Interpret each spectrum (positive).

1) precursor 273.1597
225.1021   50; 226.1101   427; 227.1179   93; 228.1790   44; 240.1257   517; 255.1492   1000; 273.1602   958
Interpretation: Composition C16H21N2O2+; not identified further. Retention time: 3.3 min.
Peaks: 225.1021 C14H13N2O+; 226.1101 C14H14N2O+•; 227.1179 C14H15N2O+; 240.1257 C15H16N2O+•; 255.1492 C16H19N2O+; 273.1602 C16H21N2O2+ (precursor)

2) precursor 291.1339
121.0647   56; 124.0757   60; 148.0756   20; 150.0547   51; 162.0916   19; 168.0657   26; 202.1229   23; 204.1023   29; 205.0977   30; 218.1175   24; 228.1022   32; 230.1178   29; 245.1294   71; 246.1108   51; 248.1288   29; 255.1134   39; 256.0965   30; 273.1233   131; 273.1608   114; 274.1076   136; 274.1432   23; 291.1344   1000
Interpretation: Composition C15H19N2O4+; not identified further. Retention time: 3.3 min.
Peaks: 121.0647 C8H9O+; 124.0757 C7H10NO+; 148.0756 C9H10NO+; 150.0547 C8H8NO2+; 162.0916 C10H12NO+; 168.0657 C8H10NO3+; 202.1229 C13H16NO+; 204.1023 C12H14NO2+; 205.0977 C11H13N2O2+; 218.1175 C13H16NO2+; 228.1022 C14H14NO2+; 230.1178 C14H16NO2+; 245.1294 C14H17N2O2+; 248.1288 C14H18NO3+; 255.1134 C15H15N2O2+; 256.0965 C15H14NO3+; 273.1233 C15H17N2O3+; 274.1076 C15H16NO4+; 291.1344 C15H19N2O4+ (precursor)

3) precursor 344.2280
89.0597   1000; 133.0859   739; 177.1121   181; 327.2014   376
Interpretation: Best structure, with high confidence: heptaethylene glycol, OCCOCCOCCOCCOCCOCCOCCO (C14H30O8, [M+NH4]+). Class: Organooxygen compounds. Retention time: 3.3 min.
Candidates for C14H30O8 [M+NH4]+, with the chance of each: heptaethylene glycol, OCCOCCOCCOCCOCCOCCOCCO, p=0.96; none of these, p=0.04
Peaks: 89.0597 C4H9O2+ (*CCOCCO); 133.0859 C6H13O3+ (*CCOCCOCCO); 177.1121 C8H17O4+ (*CCOCCOCCOCCO); 327.2014 C14H31O8+

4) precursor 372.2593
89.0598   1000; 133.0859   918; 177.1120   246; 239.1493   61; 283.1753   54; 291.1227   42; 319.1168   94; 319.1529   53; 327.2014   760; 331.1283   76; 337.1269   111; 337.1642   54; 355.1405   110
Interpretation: Likely formula C16H34O8 ([M+NH4]+, ion C16H38NO8+). Class: Organooxygen compounds. Retention time: 3.3 min.
Candidates for C16H34O8 [M+NH4]+, with the chance of each: CCOCCOCCOCCOCCOCCOCCOCCO, p=0.20; none of these, p=0.80
Peaks: 89.0598 C4H9O2+; 133.0859 C6H13O3+; 177.1120 C8H17O4+; 239.1493 C10H23O6+; 283.1753 C12H27O7+; 327.2014 C14H31O8+

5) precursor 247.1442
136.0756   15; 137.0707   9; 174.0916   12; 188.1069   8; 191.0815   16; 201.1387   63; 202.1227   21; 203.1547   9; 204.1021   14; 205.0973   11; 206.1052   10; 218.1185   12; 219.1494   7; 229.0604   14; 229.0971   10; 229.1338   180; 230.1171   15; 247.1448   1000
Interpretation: Composition C14H19N2O2+; not identified further. Retention time: 3.3 min.
Peaks: 136.0756 C8H10NO+; 137.0707 C7H9N2O+; 174.0916 C11H12NO+; 188.1069 C12H14NO+; 191.0815 C10H11N2O2+; 201.1387 C13H17N2+; 202.1227 C13H16NO+; 203.1547 C13H19N2+; 204.1021 C12H14NO2+; 205.0973 C11H13N2O2+; 218.1185 C13H16NO2+; 219.1494 C13H19N2O+; 229.1338 C14H17N2O+; 230.1171 C14H16NO2+; 247.1448 C14H19N2O2+ (precursor)

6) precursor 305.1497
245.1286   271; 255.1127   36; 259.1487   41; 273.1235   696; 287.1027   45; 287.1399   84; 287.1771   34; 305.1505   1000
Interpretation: Composition C16H21N2O4+; not identified further. Retention time: 3.3 min.
Peaks: 245.1286 C14H17N2O2+; 255.1127 C15H15N2O2+; 273.1235 C15H17N2O3+; 287.1399 C16H19N2O3+; 305.1505 C16H21N2O4+ (precursor)

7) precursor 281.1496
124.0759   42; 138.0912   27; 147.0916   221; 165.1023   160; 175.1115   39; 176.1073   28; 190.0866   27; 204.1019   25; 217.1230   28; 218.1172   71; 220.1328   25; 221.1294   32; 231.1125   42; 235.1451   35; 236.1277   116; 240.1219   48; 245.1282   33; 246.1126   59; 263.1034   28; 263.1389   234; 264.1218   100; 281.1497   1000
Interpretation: Tentative composition C14H21N2O4+. Retention time: 3.4 min.
Peaks: 124.0759 C7H10NO+; 138.0912 C8H12NO+; 147.0916 C9H11N2+; 165.1023 C9H13N2O+; 175.1115 C12H15O+; 176.1073 C11H14NO+; 190.0866 C11H12NO2+; 204.1019 C12H14NO2+; 218.1172 C13H16NO2+; 220.1328 C13H18NO2+; 221.1294 C12H17N2O2+; 231.1125 C13H15N2O2+; 235.1451 C13H19N2O2+; 236.1277 C13H18NO3+; 245.1282 C14H17N2O2+; 246.1126 C14H16NO3+; 263.1389 C14H19N2O3+; 281.1497 C14H21N2O4+ (precursor)

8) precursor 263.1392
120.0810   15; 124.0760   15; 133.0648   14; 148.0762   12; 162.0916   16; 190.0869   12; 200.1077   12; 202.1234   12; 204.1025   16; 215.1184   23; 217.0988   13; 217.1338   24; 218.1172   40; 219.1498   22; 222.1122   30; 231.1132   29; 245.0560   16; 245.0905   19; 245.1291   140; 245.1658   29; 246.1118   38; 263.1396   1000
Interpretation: Composition C14H19N2O3+; not identified further. Retention time: 3.4 min.
Peaks: 120.0810 C8H10N+; 124.0760 C7H10NO+; 133.0648 C9H9O+; 148.0762 C9H10NO+; 162.0916 C10H12NO+; 190.0869 C11H12NO2+; 200.1077 C13H14NO+; 202.1234 C13H16NO+; 204.1025 C12H14NO2+; 215.1184 C13H15N2O+; 217.1338 C13H17N2O+; 218.1172 C13H16NO2+; 219.1498 C13H19N2O+; 222.1122 C12H16NO3+; 231.1132 C13H15N2O2+; 245.1291 C14H17N2O2+; 246.1118 C14H16NO3+; 263.1396 C14H19N2O3+ (precursor)

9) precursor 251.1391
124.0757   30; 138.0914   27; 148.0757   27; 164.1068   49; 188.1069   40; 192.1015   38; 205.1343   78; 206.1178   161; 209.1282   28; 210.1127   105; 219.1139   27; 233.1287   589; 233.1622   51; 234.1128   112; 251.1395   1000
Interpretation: Likely formula C13H18N2O3 ([M+H]+, ion C13H19N2O3+). Retention time: 3.4 min.
Peaks: 124.0757 C7H10NO+; 138.0914 C8H12NO+; 148.0757 C9H10NO+; 164.1068 C10H14NO+; 188.1069 C12H14NO+; 192.1015 C11H14NO2+; 205.1343 C12H17N2O+; 206.1178 C12H16NO2+; 209.1282 C11H17N2O2+; 210.1127 C11H16NO3+; 233.1287 C13H17N2O2+; 234.1128 C13H16NO3+; 251.1395 C13H19N2O3+ (precursor)

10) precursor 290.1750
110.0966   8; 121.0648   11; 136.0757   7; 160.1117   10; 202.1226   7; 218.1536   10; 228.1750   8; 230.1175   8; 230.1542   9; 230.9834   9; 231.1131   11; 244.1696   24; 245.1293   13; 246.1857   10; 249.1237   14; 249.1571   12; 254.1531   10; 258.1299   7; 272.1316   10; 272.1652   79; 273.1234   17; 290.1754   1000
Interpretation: Composition C17H24NO3+; not identified further. Retention time: 3.5 min.
Peaks: 110.0966 C7H12N+; 121.0648 C8H9O+; 136.0757 C8H10NO+; 160.1117 C11H14N+; 202.1226 C13H16NO+; 218.1536 C14H20NO+; 228.1750 C16H22N+; 230.1175 C14H16NO2+; 230.1542 C15H20NO+; 244.1696 C16H22NO+; 246.1857 C16H24NO+; 254.1531 C17H20NO+; 272.1652 C17H22NO2+; 290.1754 C17H24NO3+ (precursor)

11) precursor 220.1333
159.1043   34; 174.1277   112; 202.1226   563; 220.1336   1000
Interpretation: Composition C13H18NO2+; not identified further. Retention time: 3.5 min.
Peaks: 174.1277 C12H16N+; 202.1226 C13H16NO+; 220.1336 C13H18NO2+ (precursor)

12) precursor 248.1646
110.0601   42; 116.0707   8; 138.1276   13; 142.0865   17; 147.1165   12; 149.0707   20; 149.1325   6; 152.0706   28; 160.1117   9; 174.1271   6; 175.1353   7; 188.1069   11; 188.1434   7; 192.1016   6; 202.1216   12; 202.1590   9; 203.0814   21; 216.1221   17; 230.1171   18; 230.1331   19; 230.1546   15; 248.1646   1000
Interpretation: Composition C15H22NO2+; not identified further. Retention time: 3.5 min.
Peaks: 110.0601 C6H8NO+; 116.0707 C5H10NO2+; 138.1276 C9H16N+; 142.0865 C7H12NO2+; 147.1165 C11H15+; 149.1325 C11H17+; 152.0706 C8H10NO2+; 160.1117 C11H14N+; 174.1271 C12H16N+; 175.1353 C12H17N+•; 188.1069 C12H14NO+; 188.1434 C13H18N+; 192.1016 C11H14NO2+; 202.1590 C14H20N+; 230.1546 C15H20NO+; 248.1646 C15H22NO2+ (precursor)

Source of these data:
Source given for the study: environmental samples
Instrument: Q Exactive
This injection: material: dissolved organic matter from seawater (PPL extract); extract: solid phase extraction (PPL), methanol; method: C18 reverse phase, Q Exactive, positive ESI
Project: Lab ETNP 2017 and 2018
Keywords: DOM, marine metabolomes
